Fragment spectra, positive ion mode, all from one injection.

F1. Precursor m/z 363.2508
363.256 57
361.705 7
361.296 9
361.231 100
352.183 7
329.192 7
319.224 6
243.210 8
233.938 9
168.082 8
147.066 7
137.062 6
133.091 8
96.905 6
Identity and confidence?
Unassigned. RT = 535 s

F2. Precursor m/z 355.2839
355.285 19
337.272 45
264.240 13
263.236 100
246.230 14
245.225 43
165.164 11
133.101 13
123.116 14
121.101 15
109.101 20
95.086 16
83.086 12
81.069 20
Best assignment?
MG 18:2, C21H38O4, [M+H]+ (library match). Class: monoacylglycerol. RT = 539 s.
Peak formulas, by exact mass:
m/z 355.285 C21H39O4+ (precursor)
m/z 337.272 C21H37O3+ (H2O lost)
m/z 263.236 C18H31O+ (C3H8O3 lost)
m/z 245.225 C18H29+ (C3H10O4 lost)
m/z 133.101 C10H13+
m/z 123.116 C9H15+
m/z 121.101 C9H13+
m/z 109.101 C8H13+
m/z 95.086 C7H11+
m/z 83.086 C6H11+
m/z 81.069 C6H9+

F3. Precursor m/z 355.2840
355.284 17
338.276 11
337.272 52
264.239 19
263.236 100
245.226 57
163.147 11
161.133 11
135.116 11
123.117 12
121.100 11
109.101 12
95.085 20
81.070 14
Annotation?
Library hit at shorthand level: MG 18:2 | C21H38O4 | [M+H]+. Compound class: monoacylglycerol. RT = 540 s.
Peak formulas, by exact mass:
m/z 355.284 C21H39O4+ (precursor)
m/z 337.272 C21H37O3+ (H2O lost)
m/z 263.236 C18H31O+ (C3H8O3 lost)
m/z 245.226 C18H29+ (C3H10O4 lost)
m/z 163.147 C12H19+ (C9H20O4 lost)
m/z 161.133 C12H17+ (C9H22O4 lost)
m/z 135.116 C10H15+
m/z 123.117 C9H15+
m/z 121.100 C9H13+
m/z 109.101 C8H13+
m/z 95.085 C7H11+
m/z 81.070 C6H9+

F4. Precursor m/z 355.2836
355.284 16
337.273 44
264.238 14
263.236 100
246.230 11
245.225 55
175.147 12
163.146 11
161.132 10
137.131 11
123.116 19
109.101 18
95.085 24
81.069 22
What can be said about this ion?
[M+H]+ of MG 18:2, C21H38O4; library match, given at the level the spectrum supports. The chain is known only by its carbons and double bonds. Class: monoacylglycerol. RT = 541 s.
Peak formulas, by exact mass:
m/z 355.284 C21H39O4+ (precursor)
m/z 337.273 C21H37O3+ (H2O lost)
m/z 263.236 C18H31O+ (C3H8O3 lost)
m/z 245.225 C18H29+ (C3H10O4 lost)
m/z 175.147 C13H19+ (C8H20O4 lost)
m/z 163.146 C12H19+ (C9H20O4 lost)
m/z 161.132 C12H17+ (C9H22O4 lost)
m/z 137.131 C10H17+
m/z 123.116 C9H15+
m/z 109.101 C8H13+
m/z 95.085 C7H11+
m/z 81.069 C6H9+

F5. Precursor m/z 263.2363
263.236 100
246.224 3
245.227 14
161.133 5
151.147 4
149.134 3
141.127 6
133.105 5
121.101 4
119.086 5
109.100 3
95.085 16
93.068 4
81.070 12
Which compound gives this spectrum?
Composition C18H31O+; not identified further. May be an in-source fragment. (p = 1.00). RT = 542 s.
Peak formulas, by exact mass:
m/z 263.236 C18H31O+ (precursor)
m/z 151.147 C11H19+ (C7H12O lost)
m/z 141.127 C9H17O+ (C9H14 lost)
m/z 121.101 C9H13+ (C9H18O lost)
m/z 109.100 C8H13+ (C10H18O lost)
m/z 95.085 C7H11+ (C11H20O lost)
m/z 81.070 C6H9+ (C12H22O lost)

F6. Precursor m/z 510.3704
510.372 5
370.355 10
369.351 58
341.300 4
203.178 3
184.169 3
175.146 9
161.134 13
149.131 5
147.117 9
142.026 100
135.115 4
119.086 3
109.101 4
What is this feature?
Level 3: C29H52NO4P | [M+H]+ | C(CCC(C)C)C(C)C1CCC2C3CC=C4CC(OP(=O)(O)OCCN)CCC4(C)C3CCC12C or isomer. RT = 550 s.
Peak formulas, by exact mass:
m/z 510.372 C29H53NO4P+ (precursor)
m/z 369.351 C27H45+ (C2H8NO4P lost)
m/z 203.178 C15H23+
m/z 175.146 C13H19+
m/z 149.131 C11H17+
m/z 147.117 C11H15+
m/z 142.026 C2H9NO4P+
m/z 119.086 C9H11+
m/z 109.101 C8H13+

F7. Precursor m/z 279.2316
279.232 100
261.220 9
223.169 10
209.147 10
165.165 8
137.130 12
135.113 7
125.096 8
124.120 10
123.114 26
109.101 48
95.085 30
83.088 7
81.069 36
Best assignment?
Composition C18H31O2+; not identified further. (p = 1.00). RT = 552 s.
Peak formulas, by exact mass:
m/z 279.232 C18H31O2+ (precursor)
m/z 261.220 C18H29O+ (H2O lost)
m/z 223.169 C14H23O2+ (C4H8 lost)
m/z 125.096 C8H13O+ (C10H18O lost)
m/z 109.101 C8H13+ (C10H18O2 lost)
m/z 95.085 C7H11+ (C11H20O2 lost)
m/z 81.069 C6H9+ (C12H22O2 lost)

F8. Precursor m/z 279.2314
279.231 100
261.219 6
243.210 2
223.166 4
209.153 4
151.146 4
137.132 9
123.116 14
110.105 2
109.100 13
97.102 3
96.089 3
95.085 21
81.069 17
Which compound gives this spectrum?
Composition C18H31O2+; not identified further. Class: Fatty Acyls. (p = 1.00). RT = 554 s.
Peak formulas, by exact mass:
m/z 279.231 C18H31O2+ (precursor)
m/z 243.210 C18H27+ (2 H2O lost)
m/z 209.153 C13H21O2+ (C5H10 lost)
m/z 137.132 C10H17+ (C8H14O2 lost)
m/z 123.116 C9H15+ (C9H16O2 lost)
m/z 109.100 C8H13+ (C10H18O2 lost)
m/z 95.085 C7H11+ (C11H20O2 lost)
m/z 81.069 C6H9+ (C12H22O2 lost)

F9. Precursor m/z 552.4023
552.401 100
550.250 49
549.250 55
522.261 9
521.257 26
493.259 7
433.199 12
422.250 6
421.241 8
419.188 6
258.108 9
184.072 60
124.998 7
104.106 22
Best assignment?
Fragments are those of a lysophosphatidylcholine. Mass fits LPC 20:0, C28H58NO7P, as [M+H]+. RT = 562 s.
Peak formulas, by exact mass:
m/z 552.401 C28H59NO7P+ (precursor)
m/z 184.072 C5H15NO4P+
m/z 104.106 C5H14NO+

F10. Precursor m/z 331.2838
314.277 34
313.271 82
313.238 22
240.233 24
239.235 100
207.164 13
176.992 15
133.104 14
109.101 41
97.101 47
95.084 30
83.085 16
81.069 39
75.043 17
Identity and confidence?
Composition C19H39O4+; not identified further. (p = 1.00). RT = 566 s.
Peak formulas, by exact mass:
m/z 313.271 C19H37O3+ (H2O lost)
m/z 239.235 C16H31O+ (C3H8O3 lost)
m/z 109.101 C8H13+
m/z 97.101 C7H13+
m/z 95.084 C7H11+
m/z 83.085 C6H11+
m/z 81.069 C6H9+
m/z 75.043 C3H7O2+

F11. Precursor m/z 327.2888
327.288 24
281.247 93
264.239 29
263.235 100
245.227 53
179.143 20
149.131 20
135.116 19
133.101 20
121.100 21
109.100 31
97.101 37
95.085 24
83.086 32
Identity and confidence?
Composition C20H39O3+; not identified further. Class: Fatty Acyls. (p = 0.94). RT = 575 s.
Peak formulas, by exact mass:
m/z 327.288 C20H39O3+ (precursor)
m/z 281.247 C18H33O2+ (C2H6O lost)
m/z 263.235 C18H31O+ (C2H8O2 lost)
m/z 179.143 C12H19O+ (C8H20O2 lost)
m/z 149.131 C11H17+ (C9H22O3 lost)
m/z 135.116 C10H15+ (C10H24O3 lost)
m/z 133.101 C10H13+ (C10H26O3 lost)
m/z 121.100 C9H13+
m/z 109.100 C8H13+
m/z 97.101 C7H13+
m/z 95.085 C7H11+
m/z 83.086 C6H11+

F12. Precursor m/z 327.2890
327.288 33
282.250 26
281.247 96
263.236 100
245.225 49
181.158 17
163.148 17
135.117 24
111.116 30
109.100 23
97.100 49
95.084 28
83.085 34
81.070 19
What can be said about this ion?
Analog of FA 18:2 ethyl ester; mass difference +18.0106, +H2O. That gives C20H39O3+. Reads as water added: a hydrated form, or a less dehydrated ion of the same compound. The link is tentative. RT = 576 s.
Peak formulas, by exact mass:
m/z 327.288 C20H39O3+ (precursor)
m/z 281.247 C18H33O2+ (C2H6O lost)
m/z 263.236 C18H31O+ (C2H8O2 lost)
m/z 245.225 C18H29+ (C2H10O3 lost)
m/z 181.158 C12H21O+ (C8H18O2 lost)
m/z 163.148 C12H19+ (C8H20O3 lost)
m/z 135.117 C10H15+ (C10H24O3 lost)
m/z 111.116 C8H15+
m/z 109.100 C8H13+
m/z 97.100 C7H13+
m/z 95.084 C7H11+
m/z 83.085 C6H11+
m/z 81.070 C6H9+

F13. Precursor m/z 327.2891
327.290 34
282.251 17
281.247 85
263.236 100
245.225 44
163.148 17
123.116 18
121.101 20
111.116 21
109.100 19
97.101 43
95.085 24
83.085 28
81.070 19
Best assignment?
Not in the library, but it fragments like FA 18:2 ethyl ester offset by +18.0106 = +H2O. Ion formula C20H39O3+. Most simply water added: a hydrated form, or a less dehydrated ion of the same compound, position undetermined. Treat the relationship as a lead only. RT = 577 s.
Peak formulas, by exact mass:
m/z 327.290 C20H39O3+ (precursor)
m/z 281.247 C18H33O2+ (C2H6O lost)
m/z 263.236 C18H31O+ (C2H8O2 lost)
m/z 245.225 C18H29+ (C2H10O3 lost)
m/z 163.148 C12H19+ (C8H20O3 lost)
m/z 123.116 C9H15+
m/z 121.101 C9H13+
m/z 111.116 C8H15+
m/z 109.100 C8H13+
m/z 97.101 C7H13+
m/z 95.085 C7H11+
m/z 83.085 C6H11+
m/z 81.070 C6H9+

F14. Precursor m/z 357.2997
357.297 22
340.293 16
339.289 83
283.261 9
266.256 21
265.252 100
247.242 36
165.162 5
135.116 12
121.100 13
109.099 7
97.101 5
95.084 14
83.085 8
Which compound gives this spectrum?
Lipid MG 18:1 (C21H40O4, [M+H]+), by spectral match. (monoacylglycerol). RT = 580 s.
Peak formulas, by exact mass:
m/z 339.289 C21H39O3+ (H2O lost)
m/z 265.252 C18H33O+ (C3H8O3 lost)
m/z 135.116 C10H15+
m/z 121.100 C9H13+
m/z 97.101 C7H13+
m/z 95.084 C7H11+
m/z 83.085 C6H11+

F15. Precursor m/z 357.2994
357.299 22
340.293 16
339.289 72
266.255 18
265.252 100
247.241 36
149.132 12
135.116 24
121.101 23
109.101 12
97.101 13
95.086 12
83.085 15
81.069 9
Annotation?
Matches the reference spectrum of MG 18:1: C21H40O4, ion [M+H]+. Class: monoacylglycerol. RT = 582 s.
Peak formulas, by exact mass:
m/z 357.299 C21H41O4+ (precursor)
m/z 339.289 C21H39O3+ (H2O lost)
m/z 265.252 C18H33O+ (C3H8O3 lost)
m/z 247.241 C18H31+ (C3H10O4 lost)
m/z 149.132 C11H17+
m/z 135.116 C10H15+
m/z 121.101 C9H13+
m/z 109.101 C8H13+
m/z 97.101 C7H13+
m/z 95.086 C7H11+
m/z 83.085 C6H11+
m/z 81.069 C6H9+

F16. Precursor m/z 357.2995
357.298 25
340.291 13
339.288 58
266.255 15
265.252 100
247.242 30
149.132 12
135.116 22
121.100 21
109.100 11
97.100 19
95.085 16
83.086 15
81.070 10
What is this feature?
Lipid MG 18:1 (C21H40O4, [M+H]+), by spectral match. Belongs to monoacylglycerol. RT = 583 s.
Peak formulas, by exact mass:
m/z 357.298 C21H41O4+ (precursor)
m/z 339.288 C21H39O3+ (H2O lost)
m/z 265.252 C18H33O+ (C3H8O3 lost)
m/z 247.242 C18H31+ (C3H10O4 lost)
m/z 149.132 C11H17+
m/z 135.116 C10H15+
m/z 121.100 C9H13+
m/z 109.100 C8H13+
m/z 97.100 C7H13+
m/z 95.085 C7H11+
m/z 83.086 C6H11+
m/z 81.070 C6H9+

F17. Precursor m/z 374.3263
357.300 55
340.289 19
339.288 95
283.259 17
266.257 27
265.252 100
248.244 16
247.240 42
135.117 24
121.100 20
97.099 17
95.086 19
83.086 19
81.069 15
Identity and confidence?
Lipid MG 18:1 (C21H40O4, [M+NH4]+); chains and positions are not fixed. (p = 0.91). RT = 584 s.
Peak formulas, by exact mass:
m/z 357.300 C21H41O4+ (NH3 lost)
m/z 339.288 C21H39O3+ (H2O + NH3 lost)
m/z 265.252 C18H33O+ (C3H11NO3 lost)
m/z 247.240 C18H31+ (C3H13NO4 lost)
m/z 135.117 C10H15+
m/z 121.100 C9H13+
m/z 95.086 C7H11+
m/z 83.086 C6H11+
m/z 81.069 C6H9+

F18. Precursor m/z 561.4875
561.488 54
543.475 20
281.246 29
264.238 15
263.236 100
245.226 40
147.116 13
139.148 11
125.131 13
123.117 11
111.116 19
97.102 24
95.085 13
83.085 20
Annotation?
Composition C36H65O4+; not identified further. Class: Fatty Acyls. (p = 1.00). RT = 590 s.
Peak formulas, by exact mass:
m/z 561.488 C36H65O4+ (precursor)
m/z 543.475 C36H63O3+ (H2O lost)
m/z 281.246 C18H33O2+
m/z 263.236 C18H31O+
m/z 147.116 C11H15+
m/z 139.148 C10H19+
m/z 125.131 C9H17+
m/z 123.117 C9H15+
m/z 111.116 C8H15+
m/z 95.085 C7H11+
m/z 83.085 C6H11+

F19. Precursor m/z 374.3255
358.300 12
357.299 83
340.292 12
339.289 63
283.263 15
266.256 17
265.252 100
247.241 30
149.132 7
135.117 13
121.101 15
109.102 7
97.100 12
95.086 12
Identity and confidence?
Lipid MG 18:1 (C21H40O4, [M+NH4]+); chains and positions are not fixed. (p = 0.92). RT = 590 s.
Peak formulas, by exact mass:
m/z 357.299 C21H41O4+ (NH3 lost)
m/z 339.289 C21H39O3+ (H2O + NH3 lost)
m/z 283.263 C18H35O2+ (C3H9NO2 lost)
m/z 265.252 C18H33O+ (C3H11NO3 lost)
m/z 247.241 C18H31+ (C3H13NO4 lost)
m/z 149.132 C11H17+
m/z 135.117 C10H15+
m/z 121.101 C9H13+
m/z 97.100 C7H13+
m/z 95.086 C7H11+

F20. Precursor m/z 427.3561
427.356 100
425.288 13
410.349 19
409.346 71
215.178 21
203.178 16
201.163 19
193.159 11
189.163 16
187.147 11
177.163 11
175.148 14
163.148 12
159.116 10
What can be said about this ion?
Composition C29H47O2+; not identified further. (p = 1.00). RT = 595 s.
Peak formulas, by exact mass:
m/z 427.356 C29H47O2+ (precursor)
m/z 409.346 C29H45O+ (H2O lost)
m/z 215.178 C16H23+
m/z 203.178 C15H23+
m/z 201.163 C15H21+
m/z 193.159 C13H21O+
m/z 189.163 C14H21+
m/z 187.147 C14H19+
m/z 177.163 C13H21+
m/z 175.148 C13H19+
m/z 163.148 C12H19+
m/z 159.116 C12H15+

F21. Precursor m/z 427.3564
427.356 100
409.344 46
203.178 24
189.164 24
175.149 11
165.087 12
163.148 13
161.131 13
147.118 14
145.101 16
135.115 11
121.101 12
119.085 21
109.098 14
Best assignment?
Composition C29H47O2+; not identified further. (p = 1.00). RT = 615 s.
Peak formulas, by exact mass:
m/z 427.356 C29H47O2+ (precursor)
m/z 409.344 C29H45O+ (H2O lost)
m/z 203.178 C15H23+
m/z 189.164 C14H21+
m/z 163.148 C12H19+
m/z 161.131 C12H17+
m/z 145.101 C11H13+
m/z 121.101 C9H13+
m/z 119.085 C9H11+

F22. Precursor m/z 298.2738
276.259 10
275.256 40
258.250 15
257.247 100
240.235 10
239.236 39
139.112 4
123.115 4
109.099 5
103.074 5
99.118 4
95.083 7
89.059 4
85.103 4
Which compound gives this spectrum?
Composition C18H36NO2+; not identified further. Another ion of the same compound would help confirm this. (p = 0.92). RT = 620 s.
Peak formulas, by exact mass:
m/z 257.247 C16H33O2+ (C2H3N lost)
m/z 239.236 C16H31O+ (C2H5NO lost)

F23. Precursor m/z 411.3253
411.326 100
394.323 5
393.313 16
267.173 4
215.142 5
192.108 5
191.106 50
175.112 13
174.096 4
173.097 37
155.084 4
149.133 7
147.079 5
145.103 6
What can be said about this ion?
C28H43O2+; most likely C28H42O2 as [M+H]+. No structure assigned. Class: Steroids and steroid derivatives. (p = 0.92). RT = 622 s.
Ranked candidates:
C=C(CCC(C)C1CCC2C3=C(CCC21C)C1(C)CCC(O)CC1=CC3=O)C(C)C as [M+H]+ (in silico) (18%)
Ergosterol peroxide, CC(C)C(C)C=CC(C)C1CCC2C1(C)CCC1C23C=CC2(CC(O)CCC12C)OO3 as [M+H-H2O]+ (13%)
none of these (69%)
Peak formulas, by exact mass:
m/z 411.326 C28H43O2+ (precursor)
m/z 393.313 C28H41O+ (H2O lost)
m/z 267.173 C19H23O+ (C9H20O lost)
m/z 215.142 C15H19O+ (C13H24O lost)
m/z 191.106 C12H15O2+
m/z 175.112 C12H15O+
m/z 155.084 C12H11+
m/z 147.079 C10H11O+

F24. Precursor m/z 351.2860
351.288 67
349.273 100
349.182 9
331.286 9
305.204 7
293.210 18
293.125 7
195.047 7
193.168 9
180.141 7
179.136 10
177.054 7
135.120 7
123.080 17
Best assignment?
No annotation. RT = 623 s

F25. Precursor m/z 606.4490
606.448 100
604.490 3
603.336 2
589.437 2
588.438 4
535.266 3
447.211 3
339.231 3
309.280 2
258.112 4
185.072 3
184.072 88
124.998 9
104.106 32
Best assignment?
[M+H]+ of LPC 24:1, C32H64NO7P (rule-based lipid annotation). RT = 628 s.
Peak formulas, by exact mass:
m/z 606.448 C32H65NO7P+ (precursor)
m/z 588.438 C32H63NO6P+ (H2O lost)
m/z 184.072 C5H15NO4P+
m/z 124.998 C2H6O4P+
m/z 104.106 C5H14NO+

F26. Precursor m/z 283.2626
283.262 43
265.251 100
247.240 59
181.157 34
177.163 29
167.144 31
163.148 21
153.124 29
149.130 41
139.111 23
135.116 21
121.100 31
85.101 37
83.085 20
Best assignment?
Composition C18H35O2+; not identified further. (p = 1.00). RT = 630 s.
Peak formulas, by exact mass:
m/z 283.262 C18H35O2+ (precursor)
m/z 265.251 C18H33O+ (H2O lost)
m/z 247.240 C18H31+ (2 H2O lost)
m/z 181.157 C12H21O+ (C6H14O lost)
m/z 139.111 C9H15O+ (C9H20O lost)
m/z 135.116 C10H15+ (C8H20O2 lost)
m/z 121.100 C9H13+ (C9H22O2 lost)
m/z 85.101 C6H13+ (C12H22O2 lost)
m/z 83.085 C6H11+

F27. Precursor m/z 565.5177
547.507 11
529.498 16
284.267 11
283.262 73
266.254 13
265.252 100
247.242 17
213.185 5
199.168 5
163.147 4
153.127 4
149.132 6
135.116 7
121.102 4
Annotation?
Composition C36H69O4+; not identified further. Class: Fatty Acyls. (p = 1.00). RT = 632 s.
Peak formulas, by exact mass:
m/z 547.507 C36H67O3+ (H2O lost)
m/z 283.262 C18H35O2+
m/z 265.252 C18H33O+
m/z 247.242 C18H31+
m/z 213.185 C13H25O2+
m/z 199.168 C12H23O2+
m/z 163.147 C12H19+
m/z 153.127 C10H17O+
m/z 149.132 C11H17+
m/z 135.116 C10H15+

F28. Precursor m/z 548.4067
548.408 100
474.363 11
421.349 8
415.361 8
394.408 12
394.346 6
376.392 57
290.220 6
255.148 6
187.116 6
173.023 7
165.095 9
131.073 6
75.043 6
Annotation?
Unassigned. RT = 638 s

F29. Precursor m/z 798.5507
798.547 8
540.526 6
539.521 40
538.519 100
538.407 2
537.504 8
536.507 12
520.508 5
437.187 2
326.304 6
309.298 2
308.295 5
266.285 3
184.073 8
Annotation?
Composition C40H81NO12P+; not identified further. Class: Sphingolipids. (p = 0.96). RT = 639 s.
Peak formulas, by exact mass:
m/z 798.547 C40H81NO12P+ (precursor)
m/z 520.508 C34H66NO2+
m/z 326.304 C20H40NO2+
m/z 184.073 C5H15NO4P+

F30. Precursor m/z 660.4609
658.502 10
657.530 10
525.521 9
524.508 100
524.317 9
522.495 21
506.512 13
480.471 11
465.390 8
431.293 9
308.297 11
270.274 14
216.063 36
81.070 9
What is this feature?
Unknown. RT = 655 s

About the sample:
Sample origin: Mus musculus
MS platform: maXis
Health: autism spectrum disorder model
Title: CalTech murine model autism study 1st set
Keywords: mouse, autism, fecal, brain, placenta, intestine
